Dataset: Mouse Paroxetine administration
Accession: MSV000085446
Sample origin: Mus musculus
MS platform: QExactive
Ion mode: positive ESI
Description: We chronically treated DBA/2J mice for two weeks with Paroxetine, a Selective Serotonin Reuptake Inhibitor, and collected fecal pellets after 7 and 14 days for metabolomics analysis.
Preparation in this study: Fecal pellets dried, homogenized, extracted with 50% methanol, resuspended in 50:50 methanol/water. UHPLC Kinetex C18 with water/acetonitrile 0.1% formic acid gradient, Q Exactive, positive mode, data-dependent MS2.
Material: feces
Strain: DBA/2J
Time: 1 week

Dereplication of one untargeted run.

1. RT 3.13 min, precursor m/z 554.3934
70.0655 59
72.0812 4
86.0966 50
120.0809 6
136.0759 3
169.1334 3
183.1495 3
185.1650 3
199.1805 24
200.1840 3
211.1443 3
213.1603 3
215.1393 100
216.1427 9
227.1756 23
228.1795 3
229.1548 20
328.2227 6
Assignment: Ion C28H52N5O6+, likely [M+H]+ of C28H51N5O6; structure open. Class: Polypeptides. Confidence 0.97.
Peak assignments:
- 70.0655 C4H8N+
- 72.0812 C4H10N+
- 86.0966 C5H12N+
- 199.1805 C11H23N2O+
- 215.1393 C10H19N2O3+
- 227.1756 C12H23N2O2+
- 229.1548 C11H21N2O3+
- 328.2227 C16H30N3O4+

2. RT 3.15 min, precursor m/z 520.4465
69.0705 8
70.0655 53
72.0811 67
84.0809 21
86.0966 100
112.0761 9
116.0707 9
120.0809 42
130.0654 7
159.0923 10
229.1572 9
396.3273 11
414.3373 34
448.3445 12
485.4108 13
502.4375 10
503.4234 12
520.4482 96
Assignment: Ion formula probably C31H58N3O3+. Confidence 0.74.
Peak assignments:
- 69.0705 C5H9+
- 70.0655 C4H8N+
- 72.0811 C4H10N+
- 84.0809 C5H10N+
- 86.0966 C5H12N+
- 112.0761 C6H10NO+
- 116.0707 C5H10NO2+
- 130.0654 C9H8N+
- 159.0923 C10H11N2+
- 485.4108 C31H53N2O2+ loss of H2O + NH3
- 502.4375 C31H56N3O2+ loss of H2O
- 503.4234 C31H55N2O3+ loss of NH3
- 520.4482 precursor

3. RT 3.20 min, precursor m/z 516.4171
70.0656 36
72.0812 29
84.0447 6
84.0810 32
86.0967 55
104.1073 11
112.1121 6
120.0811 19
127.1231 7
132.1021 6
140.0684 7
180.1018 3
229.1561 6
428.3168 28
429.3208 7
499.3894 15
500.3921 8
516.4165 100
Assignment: Level 4: C31H54N3O3+.
Peak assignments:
- 70.0656 C4H8N+
- 72.0812 C4H10N+
- 84.0447 C4H6NO+
- 84.0810 C5H10N+
- 86.0967 C5H12N+
- 104.1073 C5H14NO+
- 112.1121 C7H14N+
- 127.1231 C7H15N2+
- 132.1021 C6H14NO2+
- 180.1018 C10H14NO2+
- 229.1561 C11H21N2O3+
- 428.3168 C27H42NO3+ loss of C4H12N2
- 499.3894 C31H51N2O3+ loss of NH3
- 516.4165 precursor

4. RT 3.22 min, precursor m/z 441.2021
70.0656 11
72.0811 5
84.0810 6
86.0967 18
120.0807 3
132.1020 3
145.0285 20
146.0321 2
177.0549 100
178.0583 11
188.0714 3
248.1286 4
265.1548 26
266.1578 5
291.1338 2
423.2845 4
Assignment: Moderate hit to Diferuloyl putrescine, c1c(C=CC(=O)NCCCCNC(=O)C=Cc2ccc(O)c(OC)c2)ccc(O)c1OC; C24H28N2O6 as [M+H]+. The formula is firmer than the structure. Belongs to Phenols.
Peak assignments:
- 145.0285 C9H5O2+
- 177.0549 C10H9O3+
- 248.1286 C14H18NO3+
- 265.1548 C14H21N2O3+
- 291.1338 C15H19N2O4+

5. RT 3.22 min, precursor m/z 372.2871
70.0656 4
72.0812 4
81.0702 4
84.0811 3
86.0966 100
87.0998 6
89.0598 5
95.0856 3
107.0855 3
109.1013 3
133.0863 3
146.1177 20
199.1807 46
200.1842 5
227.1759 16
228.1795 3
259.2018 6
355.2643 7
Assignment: Ion C19H38N3O4+, likely [M+H]+ of C19H37N3O4; structure open. Confidence 0.96.
Peak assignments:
- 70.0656 C4H8N+
- 72.0812 C4H10N+
- 81.0702 C6H9+
- 86.0966 C5H12N+
- 146.1177 C7H16NO2+
- 199.1807 C11H23N2O+
- 227.1759 C12H23N2O2+
- 259.2018 C13H27N2O3+

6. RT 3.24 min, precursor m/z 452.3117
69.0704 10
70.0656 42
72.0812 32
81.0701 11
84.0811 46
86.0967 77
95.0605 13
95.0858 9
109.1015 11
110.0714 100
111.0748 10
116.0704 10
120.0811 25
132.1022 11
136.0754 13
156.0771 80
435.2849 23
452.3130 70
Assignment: Ion C24H42N3O5+, likely [M+H]+ of C24H41N3O5; structure open. Confidence 0.75.
Peak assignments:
- 69.0704 C5H9+
- 70.0656 C4H8N+
- 72.0812 C4H10N+
- 81.0701 C6H9+
- 84.0811 C5H10N+
- 86.0967 C5H12N+
- 95.0605 C5H7N2+
- 95.0858 C7H11+
- 109.1015 C8H13+
- 110.0714 C5H8N3+
- 116.0704 C5H10NO2+
- 132.1022 C6H14NO2+
- 136.0754 C8H10NO+
- 156.0771 C6H10N3O2+
- 435.2849 C24H39N2O5+ loss of NH3
- 452.3130 precursor
Possible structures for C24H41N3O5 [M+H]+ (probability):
- O=C(O)CCCCCCCCCCCCCCCCC(=O)NC(Cc1cnc[nH]1)C(=O)O (in silico), p=0.07
- O=C(CCCCCCCC1OC1CCCCCCCCO)NC(Cc1cnc[nH]1)C(=O)O (in silico), p=0.05
- not listed, p=0.88

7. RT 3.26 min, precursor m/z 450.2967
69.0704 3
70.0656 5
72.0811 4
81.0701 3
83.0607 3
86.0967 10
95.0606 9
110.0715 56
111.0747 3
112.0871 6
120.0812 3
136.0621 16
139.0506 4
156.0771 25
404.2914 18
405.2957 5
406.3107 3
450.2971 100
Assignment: Ion C24H40N3O5+, likely [M+H]+ of C24H39N3O5; structure open. Class: Carboxylic acids and derivatives. Confidence 0.75.
Peak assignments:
- 69.0704 C5H9+
- 70.0656 C4H8N+
- 72.0811 C4H10N+
- 81.0701 C6H9+
- 83.0607 C4H7N2+
- 86.0967 C5H12N+
- 95.0606 C5H7N2+
- 110.0715 C5H8N3+
- 112.0871 C5H10N3+
- 139.0506 C6H7N2O2+
- 156.0771 C6H10N3O2+
- 404.2914 C23H38N3O3+ loss of CH2O2
- 450.2971 precursor

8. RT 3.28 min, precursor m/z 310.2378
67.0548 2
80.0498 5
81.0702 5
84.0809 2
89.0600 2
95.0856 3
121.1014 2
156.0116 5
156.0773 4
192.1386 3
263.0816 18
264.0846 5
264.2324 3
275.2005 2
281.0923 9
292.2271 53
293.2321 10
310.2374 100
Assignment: The ion is C18H32NO3+. Confidence 0.96.
Peak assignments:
- 80.0498 C5H6N+
- 81.0702 C6H9+
- 95.0856 C7H11+
- 121.1014 C9H13+
- 192.1386 C12H18NO+
- 264.2324 C17H30NO+ loss of CH2O2
- 275.2005 C18H27O2+ loss of H2O + NH3
- 292.2271 C18H30NO2+ loss of H2O
- 310.2374 precursor

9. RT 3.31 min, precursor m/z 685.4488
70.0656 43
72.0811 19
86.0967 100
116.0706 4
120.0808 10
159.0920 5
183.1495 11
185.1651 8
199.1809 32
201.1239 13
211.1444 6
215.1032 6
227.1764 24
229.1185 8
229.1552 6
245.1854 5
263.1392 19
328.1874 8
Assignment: The ion is C33H61N6O9+. Confidence 0.98.
Peak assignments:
- 70.0656 C4H8N+
- 72.0811 C4H10N+
- 86.0967 C5H12N+
- 116.0706 C5H10NO2+
- 159.0920 C10H11N2+
- 183.1495 C10H19N2O+
- 185.1651 C10H21N2O+
- 199.1809 C11H23N2O+
- 201.1239 C9H17N2O3+
- 211.1444 C11H19N2O2+
- 227.1764 C12H23N2O2+
- 229.1185 C10H17N2O4+
- 229.1552 C11H21N2O3+
- 245.1854 C12H25N2O3+
- 263.1392 C14H19N2O3+
- 328.1874 C15H26N3O5+

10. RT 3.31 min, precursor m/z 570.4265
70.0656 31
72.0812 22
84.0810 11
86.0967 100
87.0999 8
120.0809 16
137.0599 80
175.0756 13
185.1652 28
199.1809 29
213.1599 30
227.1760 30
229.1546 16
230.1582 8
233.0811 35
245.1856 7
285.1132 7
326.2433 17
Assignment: Ion C29H56N5O6+, likely [M+H]+ of C29H55N5O6; structure open. Confidence 0.94.
Peak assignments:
- 70.0656 C4H8N+
- 72.0812 C4H10N+
- 84.0810 C5H10N+
- 86.0967 C5H12N+
- 137.0599 C8H9O2+
- 175.0756 C11H11O2+
- 185.1652 C10H21N2O+
- 199.1809 C11H23N2O+
- 213.1599 C11H21N2O2+
- 227.1760 C12H23N2O2+
- 229.1546 C11H21N2O3+
- 233.0811 C13H13O4+
- 245.1856 C12H25N2O3+
- 326.2433 C17H32N3O3+

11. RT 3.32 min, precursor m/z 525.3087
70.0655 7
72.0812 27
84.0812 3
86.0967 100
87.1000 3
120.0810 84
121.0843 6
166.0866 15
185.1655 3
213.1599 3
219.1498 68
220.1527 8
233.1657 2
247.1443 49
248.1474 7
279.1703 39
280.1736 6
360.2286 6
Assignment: Ion C29H41N4O5+, likely [M+H]+ of C29H40N4O5; structure open. Confidence 0.99.
Peak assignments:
- 70.0655 C4H8N+
- 72.0812 C4H10N+
- 86.0967 C5H12N+
- 166.0866 C9H12NO2+
- 219.1498 C13H19N2O+
- 247.1443 C14H19N2O2+
- 279.1703 C15H23N2O3+
- 360.2286 C20H30N3O3+
Possible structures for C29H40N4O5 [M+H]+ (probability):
- CC(C)CC(NC(=O)C(NC(=O)C(N)Cc1ccccc1)C(C)C)C(=O)NC(Cc1ccccc1)C(=O)O (in silico), p=0.18
- CCC(C)C(NC(=O)C(NC(=O)C(N)Cc1ccccc1)C(C)C)C(=O)NC(Cc1ccccc1)C(=O)O (in silico), p=0.05
- not listed, p=0.77

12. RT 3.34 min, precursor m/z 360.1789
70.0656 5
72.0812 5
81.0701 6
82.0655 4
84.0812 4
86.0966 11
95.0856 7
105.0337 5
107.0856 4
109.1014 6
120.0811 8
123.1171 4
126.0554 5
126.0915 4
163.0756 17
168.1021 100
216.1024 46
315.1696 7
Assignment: The ion is C20H26NO5+. Confidence 0.92.
Peak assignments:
- 70.0656 C4H8N+
- 72.0812 C4H10N+
- 81.0701 C6H9+
- 86.0966 C5H12N+
- 95.0856 C7H11+
- 105.0337 C7H5O+
- 107.0856 C8H11+
- 109.1014 C8H13+
- 126.0554 C6H8NO2+
- 126.0915 C7H12NO+
- 163.0756 C10H11O2+
- 168.1021 C9H14NO2+
- 216.1024 C13H14NO2+

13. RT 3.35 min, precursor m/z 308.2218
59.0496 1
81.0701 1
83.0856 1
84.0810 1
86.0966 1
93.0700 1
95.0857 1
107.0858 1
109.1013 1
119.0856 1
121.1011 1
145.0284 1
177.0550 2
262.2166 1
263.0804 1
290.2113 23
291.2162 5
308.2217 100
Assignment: The ion is C18H30NO3+. Confidence 0.99.
Peak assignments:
- 81.0701 C6H9+
- 95.0857 C7H11+
- 262.2166 C17H28NO+ loss of CH2O2
- 290.2113 C18H28NO2+ loss of H2O
- 308.2217 precursor

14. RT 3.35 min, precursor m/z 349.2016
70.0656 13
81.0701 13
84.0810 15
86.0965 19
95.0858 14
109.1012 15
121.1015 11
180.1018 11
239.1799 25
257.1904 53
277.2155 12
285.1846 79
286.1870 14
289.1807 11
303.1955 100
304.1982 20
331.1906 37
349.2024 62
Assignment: C20H29O5+ fits the precursor and fragments; [M+H]+ of C20H28O5. Structure not assigned.
Peak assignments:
- 81.0701 C6H9+
- 95.0858 C7H11+
- 109.1012 C8H13+
- 121.1015 C9H13+
- 239.1799 C18H23+
- 257.1904 C18H25O+ loss of C2H4O4
- 277.2155 C18H29O2+ loss of C2O3
- 285.1846 C19H25O2+ loss of CH2O2 + H2O
- 289.1807 C18H25O3+ loss of C2H4O2
- 303.1955 C19H27O3+ loss of CH2O2
- 331.1906 C20H27O4+ loss of H2O
- 349.2024 precursor

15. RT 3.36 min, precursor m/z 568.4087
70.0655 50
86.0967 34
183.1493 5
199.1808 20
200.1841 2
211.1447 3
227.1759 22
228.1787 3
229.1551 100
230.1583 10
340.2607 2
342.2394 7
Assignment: Ion C29H54N5O6+, likely [M+H]+ of C29H53N5O6; structure open. Confidence 0.97.
Peak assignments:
- 70.0655 C4H8N+
- 86.0967 C5H12N+
- 183.1493 C10H19N2O+
- 199.1808 C11H23N2O+
- 227.1759 C12H23N2O2+
- 229.1551 C11H21N2O3+
- 342.2394 C17H32N3O4+

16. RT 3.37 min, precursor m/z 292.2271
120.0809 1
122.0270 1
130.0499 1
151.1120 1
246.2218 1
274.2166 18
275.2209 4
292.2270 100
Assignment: Ion C18H30NO2+, likely [M+H]+ of C18H29NO2; structure open. Confidence 0.96.
Peak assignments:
- 151.1120 C10H15O+
- 246.2218 C17H28N+ loss of CH2O2
- 274.2166 C18H28NO+ loss of H2O
- 292.2270 precursor

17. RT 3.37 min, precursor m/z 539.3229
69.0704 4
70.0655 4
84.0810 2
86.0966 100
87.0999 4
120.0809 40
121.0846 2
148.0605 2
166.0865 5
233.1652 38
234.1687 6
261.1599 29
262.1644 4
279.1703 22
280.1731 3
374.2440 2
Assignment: The ion is C30H43N4O5+. Class: Polypeptides. Confidence 1.00.
Peak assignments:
- 86.0966 C5H12N+
- 166.0865 C9H12NO2+
- 233.1652 C14H21N2O+
- 261.1599 C15H21N2O2+
- 279.1703 C15H23N2O3+

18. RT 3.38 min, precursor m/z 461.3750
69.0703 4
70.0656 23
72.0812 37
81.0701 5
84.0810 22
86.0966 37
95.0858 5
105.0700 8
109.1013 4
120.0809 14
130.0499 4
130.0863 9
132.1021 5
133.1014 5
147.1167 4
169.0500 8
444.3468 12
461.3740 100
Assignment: Ion formula probably C28H49N2O3+. Confidence 0.80.
Peak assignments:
- 69.0703 C5H9+
- 70.0656 C4H8N+
- 72.0812 C4H10N+
- 81.0701 C6H9+
- 84.0810 C5H10N+
- 86.0966 C5H12N+
- 95.0858 C7H11+
- 105.0700 C8H9+
- 109.1013 C8H13+
- 130.0499 C5H8NO3+
- 130.0863 C6H12NO2+
- 132.1021 C6H14NO2+
- 133.1014 C10H13+
- 147.1167 C11H15+
- 444.3468 C28H46NO3+ loss of NH3
- 461.3740 precursor

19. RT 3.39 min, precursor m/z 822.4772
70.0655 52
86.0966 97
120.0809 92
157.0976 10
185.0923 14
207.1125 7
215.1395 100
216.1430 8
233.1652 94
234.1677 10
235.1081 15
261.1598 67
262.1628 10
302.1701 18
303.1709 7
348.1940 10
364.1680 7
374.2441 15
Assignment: Ion C43H64N7O9+, likely [M+H]+ of C43H63N7O9; structure open. Confidence 0.92.
Peak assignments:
- 70.0655 C4H8N+
- 86.0966 C5H12N+
- 157.0976 C7H13N2O2+
- 185.0923 C8H13N2O3+
- 207.1125 C11H15N2O2+
- 215.1395 C10H19N2O3+
- 233.1652 C14H21N2O+
- 235.1081 C12H15N2O3+
- 261.1598 C15H21N2O2+
- 348.1940 C19H22N7+
- 374.2441 C21H32N3O3+

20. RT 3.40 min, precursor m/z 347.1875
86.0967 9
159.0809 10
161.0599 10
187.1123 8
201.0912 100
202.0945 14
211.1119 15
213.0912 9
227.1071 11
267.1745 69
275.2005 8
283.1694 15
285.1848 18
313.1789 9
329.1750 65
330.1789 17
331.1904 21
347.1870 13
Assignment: The ion is C20H27O5+. Confidence 1.00.
Peak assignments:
- 159.0809 C11H11O+
- 161.0599 C10H9O2+
- 187.1123 C13H15O+
- 201.0912 C13H13O2+
- 211.1119 C15H15O+
- 213.0912 C14H13O2+
- 227.1071 C15H15O2+
- 267.1745 C19H23O+ loss of CH4O4
- 275.2005 C18H27O2+ loss of C2O3
- 283.1694 C19H23O2+ loss of CH2O2 + H2O
- 285.1848 C19H25O2+ loss of CH2O3
- 329.1750 C20H25O4+ loss of H2O
- 347.1870 precursor

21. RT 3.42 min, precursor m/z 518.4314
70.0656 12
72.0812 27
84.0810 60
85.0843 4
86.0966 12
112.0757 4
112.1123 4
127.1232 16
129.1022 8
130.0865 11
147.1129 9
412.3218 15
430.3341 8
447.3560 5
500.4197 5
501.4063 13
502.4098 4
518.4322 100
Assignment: Ion C31H56N3O3+, likely [M+H]+ of C31H55N3O3; structure open. Class: Steroids and steroid derivatives. Confidence 0.92.
Peak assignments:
- 70.0656 C4H8N+
- 72.0812 C4H10N+
- 84.0810 C5H10N+
- 86.0966 C5H12N+
- 112.0757 C6H10NO+
- 112.1123 C7H14N+
- 127.1232 C7H15N2+
- 130.0865 C6H12NO2+
- 147.1129 C6H15N2O2+
- 430.3341 C27H44NO3+ loss of C4H12N2
- 500.4197 C31H54N3O2+ loss of H2O
- 501.4063 C31H53N2O3+ loss of NH3
- 518.4322 precursor
Possible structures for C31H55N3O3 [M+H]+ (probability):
- CC(=CCC(=O)NCCCNCCCCN)C1CCC2C3C(O)CC4CC(O)CCC4(C)C3CCC12C (in silico), p=0.10
- not listed, p=0.90

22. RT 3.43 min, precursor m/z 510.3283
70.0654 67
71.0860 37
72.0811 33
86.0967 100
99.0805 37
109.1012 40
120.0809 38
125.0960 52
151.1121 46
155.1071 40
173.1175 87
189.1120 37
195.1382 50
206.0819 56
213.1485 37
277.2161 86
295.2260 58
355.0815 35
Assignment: The ion is C24H48NO10+. Confidence 0.90.
Peak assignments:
- 71.0860 C5H11+
- 99.0805 C6H11O+
- 109.1012 C8H13+
- 125.0960 C8H13O+
- 151.1121 C10H15O+
- 155.1071 C9H15O2+
- 173.1175 C9H17O3+
- 189.1120 C9H17O4+
- 195.1382 C12H19O2+
- 206.0819 C11H12NO3+
- 213.1485 C12H21O3+
- 277.2161 C18H29O2+

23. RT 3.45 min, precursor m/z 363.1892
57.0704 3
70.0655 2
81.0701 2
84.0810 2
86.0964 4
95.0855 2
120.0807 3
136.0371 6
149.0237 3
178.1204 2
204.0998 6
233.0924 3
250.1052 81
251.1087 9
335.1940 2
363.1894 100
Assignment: Ion C17H28N2NaO5+, likely [M+Na]+ of C17H28N2O5; structure open. Class: Carboxylic acids and derivatives. Confidence 0.97.
Peak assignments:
- 86.0964 C5H12N+
- 136.0371 C5H7NNaO2+
- 149.0237 C8H5O3+
- 204.0998 C10H15NNaO2+
- 250.1052 C11H17NNaO4+
- 363.1894 precursor

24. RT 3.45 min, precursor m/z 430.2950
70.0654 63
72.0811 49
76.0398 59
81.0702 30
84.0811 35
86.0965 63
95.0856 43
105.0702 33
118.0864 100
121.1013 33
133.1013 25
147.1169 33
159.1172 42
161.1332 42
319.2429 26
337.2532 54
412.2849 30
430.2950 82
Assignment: The ion is C26H40NO4+. Class: Steroids and steroid derivatives. Confidence 0.99.
Peak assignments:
- 70.0654 C4H8N+
- 72.0811 C4H10N+
- 76.0398 C2H6NO2+
- 81.0702 C6H9+
- 84.0811 C5H10N+
- 86.0965 C5H12N+
- 95.0856 C7H11+
- 105.0702 C8H9+
- 118.0864 C5H12NO2+
- 121.1013 C9H13+
- 133.1013 C10H13+
- 147.1169 C11H15+
- 159.1172 C12H15+
- 161.1332 C12H17+
- 319.2429 C24H31+
- 337.2532 C24H33O+ loss of C2H7NO3
- 412.2849 C26H38NO3+ loss of H2O
- 430.2950 precursor

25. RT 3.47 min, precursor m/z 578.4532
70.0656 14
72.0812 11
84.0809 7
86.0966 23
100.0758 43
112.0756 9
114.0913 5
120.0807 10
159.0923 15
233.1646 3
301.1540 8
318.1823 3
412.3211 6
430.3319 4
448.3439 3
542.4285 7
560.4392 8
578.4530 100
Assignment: Ion C33H60N3O5+, likely [M+H]+ of C33H59N3O5; structure open. Class: Steroids and steroid derivatives. Confidence 0.95.
Peak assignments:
- 70.0656 C4H8N+
- 72.0812 C4H10N+
- 84.0809 C5H10N+
- 86.0966 C5H12N+
- 100.0758 C5H10NO+
- 112.0756 C6H10NO+
- 114.0913 C6H12NO+
- 159.0923 C10H11N2+
- 233.1646 C14H21N2O+
- 301.1540 C17H21N2O3+
- 430.3319 C27H44NO3+
- 448.3439 C27H46NO4+
- 578.4530 precursor
Possible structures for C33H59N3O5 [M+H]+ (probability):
- CC(=O)NCCCCNCCCNC(=O)CCC(C)C1CCC2C3C(O)C(O)C4CC(O)CCC4(C)C3CCC12C, p=0.12
- N-acetyl-spermidine-CA, CC(=O)NCCCCNCCCNC(=O)CCC(C)C1CCC2C3C(O)CC4CC(O)CCC4(C)C3CC(O)C12C, p=0.09
- CC(=O)NCCCNCCCCNC(=O)CCC(C)C1CCC2C3C(O)CC4CC(O)CCC4(C)C3CC(O)C12C (in silico), p=0.03
- not listed, p=0.76

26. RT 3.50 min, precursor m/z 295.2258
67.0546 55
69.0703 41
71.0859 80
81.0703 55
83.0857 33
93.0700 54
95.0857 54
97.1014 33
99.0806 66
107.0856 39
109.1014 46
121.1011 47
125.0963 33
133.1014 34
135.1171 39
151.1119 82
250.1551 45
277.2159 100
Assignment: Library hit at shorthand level: FA 18:3;O | C18H30O3 | [M+H]+. The places of the oxygens and of any double bond are not determined. Compound class: fatty acid.
Peak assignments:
- 67.0546 C5H7+
- 69.0703 C5H9+
- 71.0859 C5H11+
- 81.0703 C6H9+
- 83.0857 C6H11+
- 93.0700 C7H9+
- 95.0857 C7H11+
- 97.1014 C7H13+
- 99.0806 C6H11O+
- 107.0856 C8H11+
- 109.1014 C8H13+
- 121.1011 C9H13+
- 125.0963 C8H13O+
- 133.1014 C10H13+
- 135.1171 C10H15+
- 151.1119 C10H15O+
- 277.2159 C18H29O2+ loss of H2O

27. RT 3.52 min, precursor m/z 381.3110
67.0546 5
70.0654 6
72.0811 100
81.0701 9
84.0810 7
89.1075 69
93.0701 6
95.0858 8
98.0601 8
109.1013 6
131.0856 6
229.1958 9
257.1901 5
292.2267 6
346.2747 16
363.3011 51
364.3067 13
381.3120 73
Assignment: Ion C22H41N2O3+, likely [M+H]+ of C22H40N2O3; structure open. Confidence 0.81.
Peak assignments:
- 67.0546 C5H7+
- 70.0654 C4H8N+
- 72.0811 C4H10N+
- 81.0701 C6H9+
- 84.0810 C5H10N+
- 89.1075 C4H13N2+
- 93.0701 C7H9+
- 95.0858 C7H11+
- 98.0601 C5H8NO+
- 109.1013 C8H13+
- 131.0856 C10H11+
- 292.2267 C18H30NO2+ loss of C4H11NO
- 346.2747 C22H36NO2+ loss of H2O + NH3
- 363.3011 C22H39N2O2+ loss of H2O
- 381.3120 precursor
Possible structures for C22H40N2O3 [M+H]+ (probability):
- CCCCCC(O)C=CC1CCC(=O)C1CCCCC(=O)NCCCCN (in silico), p=0.11
- not listed, p=0.89

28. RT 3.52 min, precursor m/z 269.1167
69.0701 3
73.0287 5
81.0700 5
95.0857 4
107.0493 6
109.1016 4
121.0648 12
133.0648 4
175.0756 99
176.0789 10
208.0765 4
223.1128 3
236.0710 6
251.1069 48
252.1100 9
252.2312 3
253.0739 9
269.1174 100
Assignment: The ion is C17H17O3+. Confidence 1.00.
Peak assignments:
- 73.0287 C3H5O2+
- 81.0700 C6H9+
- 95.0857 C7H11+
- 107.0493 C7H7O+
- 121.0648 C8H9O+
- 175.0756 C11H11O2+ loss of C6H6O
- 251.1069 C17H15O2+ loss of H2O
- 269.1174 precursor

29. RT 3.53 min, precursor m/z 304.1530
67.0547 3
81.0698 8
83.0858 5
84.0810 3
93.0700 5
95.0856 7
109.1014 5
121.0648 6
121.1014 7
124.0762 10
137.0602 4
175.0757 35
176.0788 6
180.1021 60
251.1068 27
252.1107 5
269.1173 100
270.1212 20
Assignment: The ion is C17H22NO4+. Confidence 1.00.
Peak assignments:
- 81.0698 C6H9+
- 83.0858 C6H11+
- 93.0700 C7H9+
- 95.0856 C7H11+
- 109.1014 C8H13+
- 121.0648 C8H9O+
- 121.1014 C9H13+
- 137.0602 C8H9O2+
- 175.0757 C11H11O2+
- 180.1021 C10H14NO2+
- 251.1068 C17H15O2+ loss of 2 H2O + NH3
- 269.1173 C17H17O3+ loss of H2O + NH3
